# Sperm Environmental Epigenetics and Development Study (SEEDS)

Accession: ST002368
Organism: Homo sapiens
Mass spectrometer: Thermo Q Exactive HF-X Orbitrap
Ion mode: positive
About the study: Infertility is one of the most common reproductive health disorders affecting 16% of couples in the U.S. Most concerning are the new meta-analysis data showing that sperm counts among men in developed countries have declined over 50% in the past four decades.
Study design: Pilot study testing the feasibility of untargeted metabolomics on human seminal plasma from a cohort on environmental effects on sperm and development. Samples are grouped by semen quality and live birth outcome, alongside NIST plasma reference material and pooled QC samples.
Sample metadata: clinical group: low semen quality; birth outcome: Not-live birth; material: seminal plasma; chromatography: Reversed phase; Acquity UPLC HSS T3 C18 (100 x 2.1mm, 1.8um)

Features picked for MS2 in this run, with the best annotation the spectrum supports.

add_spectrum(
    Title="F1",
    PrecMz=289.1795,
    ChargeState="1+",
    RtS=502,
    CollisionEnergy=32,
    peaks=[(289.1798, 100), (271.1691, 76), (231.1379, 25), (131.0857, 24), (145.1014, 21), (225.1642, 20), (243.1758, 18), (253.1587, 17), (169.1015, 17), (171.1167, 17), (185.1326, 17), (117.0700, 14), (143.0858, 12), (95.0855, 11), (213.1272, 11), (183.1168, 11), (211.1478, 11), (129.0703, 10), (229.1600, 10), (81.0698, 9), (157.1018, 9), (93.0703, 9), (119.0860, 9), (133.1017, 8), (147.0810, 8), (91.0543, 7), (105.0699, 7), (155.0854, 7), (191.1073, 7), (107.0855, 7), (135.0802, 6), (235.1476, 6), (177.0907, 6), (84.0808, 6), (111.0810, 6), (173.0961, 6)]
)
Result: The ion is C18H25O3+. (p = 0.99).
Peaks: 289.1798 precursor | 271.1691 C18H23O2+ (H2O lost) | 253.1587 C18H21O+ (2 H2O lost) | 235.1476 C18H19+ (3 H2O lost) | 231.1379 C15H19O2+ (C3H6O lost) | 225.1642 C17H21+ (CH2O2 + H2O lost) | 213.1272 C15H17O+ (C3H8O2 lost) | 211.1478 C16H19+ (C2H6O3 lost) | 191.1073 C12H15O2+ (C6H10O lost) | 185.1326 C14H17+ (C4H8O3 lost) | 183.1168 C14H15+ (C4H10O3 lost) | 177.0907 C11H13O2+ (C7H12O lost) | 173.0961 C12H13O+ (C6H12O2 lost) | 171.1167 C13H15+ (C5H10O3 lost) | 169.1015 C13H13+ (C5H12O3 lost) | 157.1018 C12H13+ (C6H12O3 lost) | 155.0854 C12H11+ (C6H14O3 lost) | 147.0810 C10H11O+ (C8H14O2 lost) | 145.1014 C11H13+ (C7H12O3 lost) | 143.0858 C11H11+ (C7H14O3 lost) | 135.0802 C9H11O+ (C9H14O2 lost) | 133.1017 C10H13+ (C8H12O3 lost) | 131.0857 C10H11+ (C8H14O3 lost) | 129.0703 C10H9+ (C8H16O3 lost) | 119.0860 C9H11+ (C9H14O3 lost) | 117.0700 C9H9+ (C9H16O3 lost) | 111.0810 C7H11O+ (C11H14O2 lost) | 107.0855 C8H11+ (C10H14O3 lost) | 105.0699 C8H9+ (C10H16O3 lost) | 95.0855 C7H11+ (C11H14O3 lost) | 93.0703 C7H9+ (C11H16O3 lost) | 91.0543 C7H7+ (C11H18O3 lost) | 81.0698 C6H9+

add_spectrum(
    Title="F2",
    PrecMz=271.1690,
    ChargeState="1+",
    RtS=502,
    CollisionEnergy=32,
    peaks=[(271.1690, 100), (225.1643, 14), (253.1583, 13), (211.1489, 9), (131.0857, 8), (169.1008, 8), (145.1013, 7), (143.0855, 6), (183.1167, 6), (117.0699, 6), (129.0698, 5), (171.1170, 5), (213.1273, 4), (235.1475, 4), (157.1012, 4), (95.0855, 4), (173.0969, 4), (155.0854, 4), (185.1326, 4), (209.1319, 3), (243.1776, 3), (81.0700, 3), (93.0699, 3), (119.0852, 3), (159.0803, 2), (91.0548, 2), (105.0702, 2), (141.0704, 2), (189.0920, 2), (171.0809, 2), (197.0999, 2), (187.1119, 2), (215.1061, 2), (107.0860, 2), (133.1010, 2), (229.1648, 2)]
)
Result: The ion is C18H23O2+. (p = 0.99).
Peaks: 271.1690 precursor | 253.1583 C18H21O+ (H2O lost) | 235.1475 C18H19+ (2 H2O lost) | 225.1643 C17H21+ (CH2O2 lost) | 215.1061 C14H15O2+ (C4H8 lost) | 213.1273 C15H17O+ (C3H6O lost) | 211.1489 C16H19+ (C2H4O2 lost) | 209.1319 C16H17+ (C2H6O2 lost) | 189.0920 C12H13O2+ (C6H10 lost) | 187.1119 C13H15O+ (C5H8O lost) | 185.1326 C14H17+ (C4H6O2 lost) | 183.1167 C14H15+ (C4H8O2 lost) | 173.0969 C12H13O+ (C6H10O lost) | 171.1170 C13H15+ (C5H8O2 lost) | 171.0809 C12H11O+ (C6H12O lost) | 169.1008 C13H13+ (C5H10O2 lost) | 159.0803 C11H11O+ (C7H12O lost) | 157.1012 C12H13+ (C6H10O2 lost) | 155.0854 C12H11+ (C6H12O2 lost) | 145.1013 C11H13+ (C7H10O2 lost) | 143.0855 C11H11+ (C7H12O2 lost) | 141.0704 C11H9+ (C7H14O2 lost) | 133.1010 C10H13+ (C8H10O2 lost) | 131.0857 C10H11+ (C8H12O2 lost) | 129.0698 C10H9+ (C8H14O2 lost) | 119.0852 C9H11+ (C9H12O2 lost) | 117.0699 C9H9+ (C9H14O2 lost) | 107.0860 C8H11+ (C10H12O2 lost) | 105.0702 C8H9+ (C10H14O2 lost) | 95.0855 C7H11+ (C11H12O2 lost) | 93.0699 C7H9+ (C11H14O2 lost) | 91.0548 C7H7+ (C11H16O2 lost) | 81.0700 C6H9+ (C12H14O2 lost)

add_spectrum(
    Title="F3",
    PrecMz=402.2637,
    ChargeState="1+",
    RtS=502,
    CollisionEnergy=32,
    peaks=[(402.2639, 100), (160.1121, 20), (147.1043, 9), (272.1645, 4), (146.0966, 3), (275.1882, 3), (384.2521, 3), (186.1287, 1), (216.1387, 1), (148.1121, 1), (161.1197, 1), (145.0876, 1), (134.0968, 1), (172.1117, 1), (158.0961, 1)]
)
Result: The ion is C24H36NO4+. Another ion of the same compound would help confirm this. (p = 0.97).
Peaks: 402.2639 precursor | 275.1882 C17H25NO2+• | 272.1645 C17H22NO2+ (C7H14O2 lost) | 216.1387 C14H18NO+ (C10H18O3 lost) | 186.1287 C13H16N+ | 160.1121 C11H14N+ | 148.1121 C10H14N+ | 147.1043 C10H13N+• | 146.0966 C10H12N+

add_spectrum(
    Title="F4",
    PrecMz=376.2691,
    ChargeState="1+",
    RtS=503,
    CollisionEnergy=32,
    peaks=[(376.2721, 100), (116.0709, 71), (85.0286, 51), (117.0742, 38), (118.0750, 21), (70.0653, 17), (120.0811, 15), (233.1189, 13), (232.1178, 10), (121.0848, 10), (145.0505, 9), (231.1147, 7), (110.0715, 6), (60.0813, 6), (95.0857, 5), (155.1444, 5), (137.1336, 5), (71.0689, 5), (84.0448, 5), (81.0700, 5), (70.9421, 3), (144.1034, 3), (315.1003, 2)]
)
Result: Fragments are those of a acylcarnitine. Mass fits CAR 12:0;O2, C19H37NO6, as [M+H]+. Only the carbons, unsaturation and extra oxygens of the chain are known.
Peaks: 376.2721 precursor | 232.1178 C10H18NO5+ (C9H20O lost) | 145.0505 C6H9O4+ | 120.0811 C8H10N+ | 116.0709 C5H10NO2+ | 95.0857 C7H11+ | 85.0286 C4H5O2+ | 84.0448 C4H6NO+ | 81.0700 C6H9+ | 70.0653 C4H8N+ | 60.0813 C3H10N+

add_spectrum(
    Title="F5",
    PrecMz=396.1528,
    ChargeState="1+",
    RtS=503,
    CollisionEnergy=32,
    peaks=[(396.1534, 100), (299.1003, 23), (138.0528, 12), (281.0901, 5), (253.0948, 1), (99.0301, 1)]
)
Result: C19H23N3NaO5+; most likely C19H23N3O5 as [M+Na]+. No structure assigned. (p = 0.98).
Peaks: 396.1534 precursor | 299.1003 C14H16N2NaO4+ (C5H7NO lost) | 281.0901 C14H14N2NaO3+ (C5H9NO2 lost) | 253.0948 C13H14N2NaO2+ (C6H9NO3 lost) | 138.0528 C5H9NNaO2+
Ranked candidates for C19H23N3O5 [M+Na]+: O=C1CCC(C(=O)NC(Cc2ccccc2)C(=O)N2CCCC2C(=O)O)N1, p=48% | CC(C)CC(C(=O)N1CCCC1C(=O)O)n1c(O)nc2ccccc2c1=O, p=5% | other, p=47%

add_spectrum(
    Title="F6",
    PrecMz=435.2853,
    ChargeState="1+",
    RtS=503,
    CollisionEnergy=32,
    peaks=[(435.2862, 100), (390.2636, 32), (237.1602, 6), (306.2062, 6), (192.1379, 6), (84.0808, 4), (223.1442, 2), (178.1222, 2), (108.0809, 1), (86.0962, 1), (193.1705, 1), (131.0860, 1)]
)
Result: Best ion formula, uncertain: C24H39N2O5+. (p = 0.51).
Peaks: 435.2862 precursor | 390.2636 C23H36NO4+ (CH3NO lost) | 306.2062 C18H28NO3+ (C6H11NO2 lost) | 237.1602 C13H21N2O2+ (C11H18O3 lost) | 223.1442 C12H19N2O2+ | 192.1379 C12H18NO+ | 178.1222 C11H16NO+ | 108.0809 C7H10N+ | 86.0962 C5H12N+ | 84.0808 C5H10N+

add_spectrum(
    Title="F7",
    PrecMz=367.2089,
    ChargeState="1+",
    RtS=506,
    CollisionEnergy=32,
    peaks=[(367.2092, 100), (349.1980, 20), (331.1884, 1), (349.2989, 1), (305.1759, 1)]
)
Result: C18H32NaO6+; most likely C18H32O6 as [M+Na]+. No structure assigned. (p = 0.96).
Peaks: 367.2092 precursor | 349.1980 C18H30NaO5+ (H2O lost)

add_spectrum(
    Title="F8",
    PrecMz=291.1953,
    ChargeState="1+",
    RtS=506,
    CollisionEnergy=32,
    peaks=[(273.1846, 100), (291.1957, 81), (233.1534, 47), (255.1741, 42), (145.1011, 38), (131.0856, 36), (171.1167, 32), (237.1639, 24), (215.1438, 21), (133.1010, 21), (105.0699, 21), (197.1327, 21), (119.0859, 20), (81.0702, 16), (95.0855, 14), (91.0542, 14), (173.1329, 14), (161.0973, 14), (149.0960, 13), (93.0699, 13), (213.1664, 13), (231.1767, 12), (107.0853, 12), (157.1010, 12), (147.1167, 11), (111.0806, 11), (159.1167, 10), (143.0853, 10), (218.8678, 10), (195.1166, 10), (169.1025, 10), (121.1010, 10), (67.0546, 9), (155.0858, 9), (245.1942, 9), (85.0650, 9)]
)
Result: The ion is C18H27O3+. (p = 1.00).
Peaks: 291.1957 precursor | 273.1846 C18H25O2+ (H2O lost) | 255.1741 C18H23O+ (2 H2O lost) | 237.1639 C18H21+ (3 H2O lost) | 233.1534 C15H21O2+ (C3H6O lost) | 215.1438 C15H19O+ (C3H8O2 lost) | 197.1327 C15H17+ (C3H10O3 lost) | 195.1166 C15H15+ (C3H12O3 lost) | 173.1329 C13H17+ (C5H10O3 lost) | 171.1167 C13H15+ (C5H12O3 lost) | 159.1167 C12H15+ (C6H12O3 lost) | 157.1010 C12H13+ (C6H14O3 lost) | 155.0858 C12H11+ (C6H16O3 lost) | 149.0960 C10H13O+ (C8H14O2 lost) | 147.1167 C11H15+ (C7H12O3 lost) | 145.1011 C11H13+ (C7H14O3 lost) | 143.0853 C11H11+ (C7H16O3 lost) | 133.1010 C10H13+ (C8H14O3 lost) | 131.0856 C10H11+ (C8H16O3 lost) | 121.1010 C9H13+ (C9H14O3 lost) | 119.0859 C9H11+ (C9H16O3 lost) | 111.0806 C7H11O+ (C11H16O2 lost) | 107.0853 C8H11+ (C10H16O3 lost) | 105.0699 C8H9+ (C10H18O3 lost) | 95.0855 C7H11+ (C11H16O3 lost) | 93.0699 C7H9+ (C11H18O3 lost) | 91.0542 C7H7+ | 85.0650 C5H9O+ | 81.0702 C6H9+ | 67.0546 C5H7+

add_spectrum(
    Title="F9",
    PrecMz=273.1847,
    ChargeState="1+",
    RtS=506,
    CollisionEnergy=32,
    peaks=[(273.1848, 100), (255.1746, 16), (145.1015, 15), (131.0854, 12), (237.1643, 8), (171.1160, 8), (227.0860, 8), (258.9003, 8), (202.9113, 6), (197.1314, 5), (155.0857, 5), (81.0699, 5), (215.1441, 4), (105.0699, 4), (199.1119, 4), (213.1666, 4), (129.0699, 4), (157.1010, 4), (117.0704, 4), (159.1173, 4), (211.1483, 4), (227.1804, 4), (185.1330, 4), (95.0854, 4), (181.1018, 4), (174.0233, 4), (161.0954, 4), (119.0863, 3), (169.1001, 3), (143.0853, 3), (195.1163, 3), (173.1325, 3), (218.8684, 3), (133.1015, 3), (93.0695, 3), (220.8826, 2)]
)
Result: The ion is C18H25O2+. (p = 1.00).
Peaks: 273.1848 precursor | 255.1746 C18H23O+ (H2O lost) | 237.1643 C18H21+ (2 H2O lost) | 227.1804 C17H23+ (CH2O2 lost) | 215.1441 C15H19O+ (C3H6O lost) | 211.1483 C16H19+ (C2H6O2 lost) | 199.1119 C14H15O+ (C4H10O lost) | 195.1163 C15H15+ (C3H10O2 lost) | 185.1330 C14H17+ (C4H8O2 lost) | 173.1325 C13H17+ (C5H8O2 lost) | 171.1160 C13H15+ (C5H10O2 lost) | 161.0954 C11H13O+ (C7H12O lost) | 159.1173 C12H15+ (C6H10O2 lost) | 157.1010 C12H13+ (C6H12O2 lost) | 155.0857 C12H11+ (C6H14O2 lost) | 145.1015 C11H13+ (C7H12O2 lost) | 143.0853 C11H11+ (C7H14O2 lost) | 133.1015 C10H13+ (C8H12O2 lost) | 131.0854 C10H11+ (C8H14O2 lost) | 129.0699 C10H9+ (C8H16O2 lost) | 119.0863 C9H11+ (C9H14O2 lost) | 117.0704 C9H9+ (C9H16O2 lost) | 105.0699 C8H9+ (C10H16O2 lost) | 95.0854 C7H11+ (C11H14O2 lost) | 93.0695 C7H9+ (C11H16O2 lost) | 81.0699 C6H9+ (C12H16O2 lost)

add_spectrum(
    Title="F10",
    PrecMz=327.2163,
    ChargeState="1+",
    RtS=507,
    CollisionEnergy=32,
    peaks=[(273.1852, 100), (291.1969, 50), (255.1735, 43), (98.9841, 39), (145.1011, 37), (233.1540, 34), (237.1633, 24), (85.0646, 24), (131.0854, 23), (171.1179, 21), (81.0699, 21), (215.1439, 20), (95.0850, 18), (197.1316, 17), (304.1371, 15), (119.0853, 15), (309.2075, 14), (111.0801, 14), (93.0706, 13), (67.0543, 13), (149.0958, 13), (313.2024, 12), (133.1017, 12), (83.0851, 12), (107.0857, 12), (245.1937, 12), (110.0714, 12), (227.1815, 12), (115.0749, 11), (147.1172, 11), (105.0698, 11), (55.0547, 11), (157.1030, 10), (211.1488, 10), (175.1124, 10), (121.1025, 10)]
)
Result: C18H31O5+; most likely C18H30O5 as [M+H]+. No structure assigned. (p = 0.90).
Peaks: 313.2024 C17H29O5+ (CH2 lost) | 273.1852 C18H25O2+ (3 H2O lost) | 237.1633 C18H21+ (H10O5 lost) | 233.1540 C15H21O2+ (C3H10O3 lost) | 215.1439 C15H19O+ (C3H12O4 lost) | 211.1488 C16H19+ (C2H12O5 lost) | 175.1124 C12H15O+ (C6H16O4 lost) | 171.1179 C13H15+ (C5H16O5 lost) | 149.0958 C10H13O+ (C8H18O4 lost) | 147.1172 C11H15+ (C7H16O5 lost) | 145.1011 C11H13+ (C7H18O5 lost) | 133.1017 C10H13+ (C8H18O5 lost) | 131.0854 C10H11+ (C8H20O5 lost) | 119.0853 C9H11+ | 115.0749 C6H11O2+ | 111.0801 C7H11O+ | 107.0857 C8H11+ | 105.0698 C8H9+ | 95.0850 C7H11+ | 93.0706 C7H9+ | 85.0646 C5H9O+ | 83.0851 C6H11+ | 81.0699 C6H9+ | 67.0543 C5H7+ | 55.0547 C4H7+

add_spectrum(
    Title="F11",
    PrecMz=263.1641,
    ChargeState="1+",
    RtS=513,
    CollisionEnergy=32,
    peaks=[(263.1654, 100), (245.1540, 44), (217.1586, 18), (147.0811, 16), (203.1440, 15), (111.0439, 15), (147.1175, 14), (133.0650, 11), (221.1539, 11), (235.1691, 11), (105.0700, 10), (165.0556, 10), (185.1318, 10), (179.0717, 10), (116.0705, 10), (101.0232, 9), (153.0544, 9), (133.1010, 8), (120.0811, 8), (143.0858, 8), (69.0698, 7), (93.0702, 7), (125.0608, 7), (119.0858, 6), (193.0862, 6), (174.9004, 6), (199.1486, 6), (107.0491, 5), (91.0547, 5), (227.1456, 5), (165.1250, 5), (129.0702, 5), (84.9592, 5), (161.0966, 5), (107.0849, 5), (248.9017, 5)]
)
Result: Formula only (level 4): ion C16H23O3+; adduct uncertain.
Peaks: 263.1654 precursor | 245.1540 C16H21O2+ (H2O lost) | 235.1691 C15H23O2+ (CO lost) | 221.1539 C14H21O2+ (C2H2O lost) | 217.1586 C15H21O+ (CH2O2 lost) | 203.1440 C14H19O+ (C2H4O2 lost) | 199.1486 C15H19+ (CH2O2 + H2O lost) | 193.0862 C11H13O3+ (C5H10 lost) | 185.1318 C14H17+ (C2H6O3 lost) | 165.0556 C9H9O3+ (C7H14 lost) | 161.0966 C11H13O+ (C5H10O2 lost) | 153.0544 C8H9O3+ (C8H14 lost) | 147.1175 C11H15+ (C5H8O3 lost) | 147.0811 C10H11O+ (C6H12O2 lost) | 143.0858 C11H11+ (C5H12O3 lost) | 133.1010 C10H13+ (C6H10O3 lost) | 133.0650 C9H9O+ (C7H14O2 lost) | 129.0702 C10H9+ (C6H14O3 lost) | 125.0608 C7H9O2+ (C9H14O lost) | 119.0858 C9H11+ (C7H12O3 lost) | 111.0439 C6H7O2+ (C10H16O lost) | 107.0849 C8H11+ (C8H12O3 lost) | 107.0491 C7H7O+ (C9H16O2 lost) | 105.0700 C8H9+ (C8H14O3 lost) | 101.0232 C4H5O3+ (C12H18 lost) | 93.0702 C7H9+ (C9H14O3 lost) | 91.0547 C7H7+ (C9H16O3 lost) | 69.0698 C5H9+ (C11H14O3 lost)

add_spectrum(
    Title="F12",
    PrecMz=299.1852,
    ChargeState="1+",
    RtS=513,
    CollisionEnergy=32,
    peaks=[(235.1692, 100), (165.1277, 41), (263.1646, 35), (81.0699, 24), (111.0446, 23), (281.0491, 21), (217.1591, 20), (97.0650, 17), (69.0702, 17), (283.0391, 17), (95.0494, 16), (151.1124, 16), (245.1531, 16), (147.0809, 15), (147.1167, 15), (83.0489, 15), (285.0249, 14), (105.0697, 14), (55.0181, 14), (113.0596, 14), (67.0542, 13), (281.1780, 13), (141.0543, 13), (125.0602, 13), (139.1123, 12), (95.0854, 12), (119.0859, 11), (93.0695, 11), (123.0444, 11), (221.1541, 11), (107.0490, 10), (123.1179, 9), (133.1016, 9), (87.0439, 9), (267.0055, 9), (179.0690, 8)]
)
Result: The ion is C16H27O5+. (p = 0.99).
Peaks: 263.1646 C16H23O3+ (2 H2O lost) | 245.1531 C16H21O2+ (3 H2O lost) | 235.1692 C15H23O2+ (CH2O2 + H2O lost) | 221.1541 C14H21O2+ (C2H6O3 lost) | 217.1591 C15H21O+ (CH6O4 lost) | 165.1277 C11H17O+ (C5H10O4 lost) | 151.1124 C10H15O+ (C6H12O4 lost) | 147.1167 C11H15+ (C5H12O5 lost) | 147.0809 C10H11O+ (C6H16O4 lost) | 141.0543 C7H9O3+ (C9H18O2 lost) | 139.1123 C9H15O+ (C7H12O4 lost) | 133.1016 C10H13+ (C6H14O5 lost) | 125.0602 C7H9O2+ (C9H18O3 lost) | 123.1179 C9H15+ (C7H12O5 lost) | 123.0444 C7H7O2+ (C9H20O3 lost) | 119.0859 C9H11+ (C7H16O5 lost) | 113.0596 C6H9O2+ (C10H18O3 lost) | 111.0446 C6H7O2+ (C10H20O3 lost) | 107.0490 C7H7O+ (C9H20O4 lost) | 105.0697 C8H9+ (C8H18O5 lost) | 97.0650 C6H9O+ | 95.0854 C7H11+ | 95.0494 C6H7O+ | 93.0695 C7H9+ | 87.0439 C4H7O2+ | 83.0489 C5H7O+ | 81.0699 C6H9+ | 69.0702 C5H9+ | 67.0542 C5H7+ | 55.0181 C3H3O+

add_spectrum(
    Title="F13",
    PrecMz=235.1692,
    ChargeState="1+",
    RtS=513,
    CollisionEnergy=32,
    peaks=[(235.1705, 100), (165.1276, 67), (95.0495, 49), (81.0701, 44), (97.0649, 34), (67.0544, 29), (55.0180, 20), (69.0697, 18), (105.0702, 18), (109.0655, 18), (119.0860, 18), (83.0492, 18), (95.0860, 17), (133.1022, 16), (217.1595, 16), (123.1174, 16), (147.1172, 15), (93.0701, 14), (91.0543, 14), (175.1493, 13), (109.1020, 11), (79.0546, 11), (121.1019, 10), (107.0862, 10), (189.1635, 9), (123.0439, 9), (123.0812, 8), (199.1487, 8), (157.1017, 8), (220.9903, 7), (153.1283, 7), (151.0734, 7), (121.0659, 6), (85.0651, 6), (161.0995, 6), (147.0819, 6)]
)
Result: The ion is C15H23O2+. (p = 1.00).
Peaks: 235.1705 precursor | 217.1595 C15H21O+ (H2O lost) | 199.1487 C15H19+ (2 H2O lost) | 189.1635 C14H21+ (CH2O2 lost) | 165.1276 C11H17O+ (C4H6O lost) | 157.1017 C12H13+ (C3H10O2 lost) | 153.1283 C10H17O+ (C5H6O lost) | 147.1172 C11H15+ (C4H8O2 lost) | 133.1022 C10H13+ (C5H10O2 lost) | 123.1174 C9H15+ (C6H8O2 lost) | 123.0812 C8H11O+ (C7H12O lost) | 123.0439 C7H7O2+ (C8H16 lost) | 121.1019 C9H13+ (C6H10O2 lost) | 121.0659 C8H9O+ (C7H14O lost) | 119.0860 C9H11+ (C6H12O2 lost) | 109.1020 C8H13+ (C7H10O2 lost) | 109.0655 C7H9O+ (C8H14O lost) | 107.0862 C8H11+ (C7H12O2 lost) | 105.0702 C8H9+ (C7H14O2 lost) | 97.0649 C6H9O+ (C9H14O lost) | 95.0860 C7H11+ (C8H12O2 lost) | 95.0495 C6H7O+ (C9H16O lost) | 93.0701 C7H9+ (C8H14O2 lost) | 91.0543 C7H7+ (C8H16O2 lost) | 85.0651 C5H9O+ (C10H14O lost) | 83.0492 C5H7O+ (C10H16O lost) | 81.0701 C6H9+ (C9H14O2 lost) | 79.0546 C6H7+ (C9H16O2 lost) | 69.0697 C5H9+ (C10H14O2 lost) | 67.0544 C5H7+ (C10H16O2 lost) | 55.0180 C3H3O+ (C12H20O lost)

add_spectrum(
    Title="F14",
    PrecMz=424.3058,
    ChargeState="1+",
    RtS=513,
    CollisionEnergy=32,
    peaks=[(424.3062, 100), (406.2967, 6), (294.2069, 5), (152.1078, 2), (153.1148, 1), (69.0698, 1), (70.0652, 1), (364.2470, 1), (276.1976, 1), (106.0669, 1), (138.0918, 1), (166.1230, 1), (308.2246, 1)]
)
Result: Best ion formula, uncertain: C24H42NO5+. (p = 0.89).
Peaks: 424.3062 precursor | 406.2967 C24H40NO4+ (H2O lost) | 294.2069 C17H28NO3+ (C7H14O2 lost) | 166.1230 C10H16NO+ | 152.1078 C9H14NO+ | 138.0918 C8H12NO+ | 70.0652 C4H8N+ | 69.0698 C5H9+

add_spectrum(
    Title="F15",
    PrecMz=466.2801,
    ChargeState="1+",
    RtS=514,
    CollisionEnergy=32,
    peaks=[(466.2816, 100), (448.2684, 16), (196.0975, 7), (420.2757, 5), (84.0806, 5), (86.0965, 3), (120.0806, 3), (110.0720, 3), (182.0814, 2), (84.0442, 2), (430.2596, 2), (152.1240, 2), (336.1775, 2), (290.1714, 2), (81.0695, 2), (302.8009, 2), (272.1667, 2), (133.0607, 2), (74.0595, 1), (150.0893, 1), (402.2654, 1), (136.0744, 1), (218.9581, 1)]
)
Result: Best ion formula, uncertain: C25H40NO7+. (p = 0.79).
Peaks: 466.2816 precursor | 448.2684 C25H38NO6+ (H2O lost) | 430.2596 C25H36NO5+ (2 H2O lost) | 420.2757 C24H38NO5+ (CH2O2 lost) | 402.2654 C24H36NO4+ (CH2O2 + H2O lost) | 196.0975 C10H14NO3+ | 182.0814 C9H12NO3+ | 120.0806 C8H10N+ | 86.0965 C5H12N+ | 84.0806 C5H10N+ | 84.0442 C4H6NO+ | 81.0695 C6H9+ | 74.0595 C3H8NO+

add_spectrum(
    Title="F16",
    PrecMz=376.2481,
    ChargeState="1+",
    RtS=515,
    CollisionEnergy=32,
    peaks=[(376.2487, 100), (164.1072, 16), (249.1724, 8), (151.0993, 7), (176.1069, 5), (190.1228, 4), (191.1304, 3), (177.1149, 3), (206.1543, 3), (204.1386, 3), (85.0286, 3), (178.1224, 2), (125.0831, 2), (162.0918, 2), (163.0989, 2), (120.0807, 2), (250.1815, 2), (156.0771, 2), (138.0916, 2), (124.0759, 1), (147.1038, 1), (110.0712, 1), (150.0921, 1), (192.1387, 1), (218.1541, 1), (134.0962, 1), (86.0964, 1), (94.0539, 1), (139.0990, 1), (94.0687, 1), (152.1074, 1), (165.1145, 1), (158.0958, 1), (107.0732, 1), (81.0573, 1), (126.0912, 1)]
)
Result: The ion is C22H34NO4+. (p = 1.00).
Peaks: 376.2487 precursor | 249.1724 C15H23NO2+• | 218.1541 C14H20NO+ (C8H14O3 lost) | 206.1543 C13H20NO+ (C9H14O3 lost) | 204.1386 C13H18NO+ (C9H16O3 lost) | 192.1387 C12H18NO+ (C10H16O3 lost) | 191.1304 C12H17NO+• | 190.1228 C12H16NO+ (C10H18O3 lost) | 178.1224 C11H16NO+ (C11H18O3 lost) | 176.1069 C11H14NO+ | 164.1072 C10H14NO+ | 163.0989 C10H13NO+• | 162.0918 C10H12NO+ | 151.0993 C9H13NO+• | 150.0921 C9H12NO+ | 138.0916 C8H12NO+ | 134.0962 C9H12N+ | 124.0759 C7H10NO+ | 120.0807 C8H10N+ | 86.0964 C5H12N+ | 85.0286 C4H5O2+

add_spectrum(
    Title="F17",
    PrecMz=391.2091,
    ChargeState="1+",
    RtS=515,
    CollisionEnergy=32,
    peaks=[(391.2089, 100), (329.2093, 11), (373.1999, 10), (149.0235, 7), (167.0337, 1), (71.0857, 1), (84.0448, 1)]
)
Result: C20H32NaO6+; most likely C20H32O6 as [M+Na]+. No structure assigned. (p = 0.92).
Peaks: 391.2089 precursor | 373.1999 C20H30NaO5+ (H2O lost) | 329.2093 C19H30NaO3+ (CH2O3 lost) | 167.0337 C8H7O4+ | 149.0235 C8H5O3+ | 71.0857 C5H11+

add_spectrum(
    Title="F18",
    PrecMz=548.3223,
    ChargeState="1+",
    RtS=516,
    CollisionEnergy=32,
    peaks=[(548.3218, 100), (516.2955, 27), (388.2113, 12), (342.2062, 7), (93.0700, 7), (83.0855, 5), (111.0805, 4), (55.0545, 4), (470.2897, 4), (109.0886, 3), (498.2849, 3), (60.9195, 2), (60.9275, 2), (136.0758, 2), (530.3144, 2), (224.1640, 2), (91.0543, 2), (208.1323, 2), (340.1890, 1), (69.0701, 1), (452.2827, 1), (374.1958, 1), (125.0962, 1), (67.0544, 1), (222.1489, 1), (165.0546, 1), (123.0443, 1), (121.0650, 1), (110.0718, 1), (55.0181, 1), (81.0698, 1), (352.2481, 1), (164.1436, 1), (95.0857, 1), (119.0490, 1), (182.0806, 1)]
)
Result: C30H46NO8+; most likely C30H45NO8 as [M+H]+. No structure assigned. (p = 0.74).
Peaks: 548.3218 precursor | 516.2955 C29H42NO7+ (CH4O lost) | 498.2849 C29H40NO6+ (CH6O2 lost) | 470.2897 C28H40NO5+ (C2H6O3 lost) | 388.2113 C22H30NO5+ (C8H16O3 lost) | 374.1958 C21H28NO5+ (C9H18O3 lost) | 342.2062 C21H28NO3+ | 224.1640 C13H22NO2+ | 222.1489 C13H20NO2+ | 165.0546 C9H9O3+ | 136.0758 C8H10NO+ | 125.0962 C8H13O+ | 123.0443 C7H7O2+ | 121.0650 C8H9O+ | 111.0805 C7H11O+ | 93.0700 C7H9+ | 91.0543 C7H7+ | 83.0855 C6H11+ | 69.0701 C5H9+ | 67.0544 C5H7+ | 55.0545 C4H7+
